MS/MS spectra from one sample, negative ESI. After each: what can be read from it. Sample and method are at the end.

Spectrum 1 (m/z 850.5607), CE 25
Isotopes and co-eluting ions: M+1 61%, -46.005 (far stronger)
110.135, 44
122.128, 42
152.995, 52 = C3H6O5P-
168.041, 47
229.194, 48
234.736, 46
255.233, 610 = C16H31O2-
283.241, 300
297.277, 51
301.204, 65
301.238, 67 = C17H33O4-
303.233, 147 = C20H31O2-
327.232, 887 = C22H31O2-
433.272, 41 = C22H42O6P-
480.308, 144 = C23H47NO7P-
502.267, 43
766.538, 64 = C43H77NO8P- (C4H4O2 lost)
784.869, 49
790.540, 1000 = C45H77NO8P- (C2H4O2 lost)
Annotation: Level 3: PC 16:0_22:6 | C46H80NO8P | [M+HCOO]-. Eluted at 10.4 min.

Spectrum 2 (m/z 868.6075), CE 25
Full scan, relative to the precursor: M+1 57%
259.244, 43 = C19H31-
297.280, 423 = C19H37O2-
303.233, 1000 = C20H31O2-
522.356, 98 = C26H53NO7P-
808.587, 605 = C46H83NO8P- (C2H4O2 lost)
Annotation: PC 19:0_20:4, C47H86NO8P, [M+HCOO]-; phosphatidylcholine by its class-specific fragments. Eluted at 10.5 min.

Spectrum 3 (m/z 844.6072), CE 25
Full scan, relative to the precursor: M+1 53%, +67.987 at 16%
112.984, 74
168.042, 50 = C4H11NO4P-
269.248, 115 = C17H33O2-
279.233, 894 = C18H31O2-
281.248, 149 = C18H33O2-
283.242, 177 = C21H31-
283.268, 101
293.248, 366 = C19H33O2-
295.263, 133 = C19H35O2-
297.280, 372 = C19H37O2-
301.215, 64
303.232, 78 = C20H31O2-
307.264, 287 = C20H35O2-
327.233, 702 = C22H31O2-
328.236, 71
329.244, 72
331.264, 205 = C22H35O2-
448.319, 73 = C23H47NO5P-
466.331, 169 = C23H49NO6P-
522.357, 59 = C26H53NO7P-
776.560, 981 = C45H79NO7P- (CH8O3 lost)
784.587, 1000 = C44H83NO8P- (C2H4O2 lost)
Annotation: Lipid: PC 37:2 (C45H86NO8P, [M+HCOO]-). Eluted at 10.5 min.

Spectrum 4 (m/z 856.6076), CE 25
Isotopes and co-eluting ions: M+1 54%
283.264, 351 = C18H35O2-
305.248, 1000 = C20H33O2-
508.341, 67 = C25H51NO7P-
796.586, 630 = C45H83NO8P- (C2H4O2 lost)
Annotation: Lipid: PC 18:0_20:3 (C46H86NO8P, [M+HCOO]-). Eluted at 10.5 min.

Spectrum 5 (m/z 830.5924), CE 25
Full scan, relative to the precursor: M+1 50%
279.233, 1000 = C18H31O2-
281.249, 97 = C18H33O2-
283.264, 344 = C18H35O2-
508.340, 68 = C25H51NO7P-
770.571, 637 = C43H81NO8P- (C2H4O2 lost)
Annotation: Lipid: PC 18:0_18:2 (C44H84NO8P, [M+HCOO]-). Eluted at 10.5 min.

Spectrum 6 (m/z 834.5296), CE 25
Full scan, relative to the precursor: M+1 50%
78.958, 136
152.995, 333 = C3H6O5P-
283.265, 1000 = C18H35O2-
303.233, 519 = C20H31O2-
327.233, 184 = C22H31O2-
419.257, 510 = C21H40O6P-
437.268, 206 = C21H42O7P-
463.227, 74
747.497, 578 = C43H72O8P- (C3H5NO2 lost)
766.539, 336
774.566, 59
834.525, 216 = precursor
Annotation: Level 3: PS 18:0_22:6 | C46H78NO10P | [M-H]-. Eluted at 10.5 min.

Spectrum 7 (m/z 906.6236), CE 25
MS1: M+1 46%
127.034, 40
168.042, 47
283.238, 252
283.273, 53
301.236, 81
309.280, 76 = C20H37O2-
311.296, 410
327.233, 742 = C22H31O2-
329.248, 129 = C22H33O2-
355.264, 281 = C24H35O2-
536.371, 94 = C27H55NO7P-
777.576, 42
846.602, 1000 = C49H85NO8P- (C2H4O2 lost)
906.631, 543 = precursor
Annotation: Fragments are those of a phosphatidylcholine. Mass fits PC 20:0_22:6, C50H88NO8P, as [M+HCOO]-. Eluted at 10.5 min.

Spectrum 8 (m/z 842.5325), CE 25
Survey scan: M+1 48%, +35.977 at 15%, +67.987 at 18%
229.196, 49 = C17H25-
279.233, 45 = C18H31O2-
283.242, 335 = C21H31-
327.233, 1000 = C22H31O2-
446.303, 96
464.315, 303
774.545, 864 = C45H77NO7P- (CHNaO2 lost)
782.420, 92
782.621, 188
Annotation: Lipid PE O-40:7 (C45H78NO7P, [M-H+HCOONa]-); chains and positions are not fixed. Another ion of the same compound would help confirm this. Eluted at 10.4 min.

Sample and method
Sample origin: Mus musculus
Acquired on: Thermo Q Exactive Plus Orbitrap
Preparation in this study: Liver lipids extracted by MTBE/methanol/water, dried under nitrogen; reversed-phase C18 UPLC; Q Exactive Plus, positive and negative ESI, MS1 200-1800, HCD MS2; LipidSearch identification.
Sample: treatment: 24 h fasting then N-acetylcysteine; method: negative mode, reversed phase C18; genotype: wild type; material: liver; time: 3 h NAC
Data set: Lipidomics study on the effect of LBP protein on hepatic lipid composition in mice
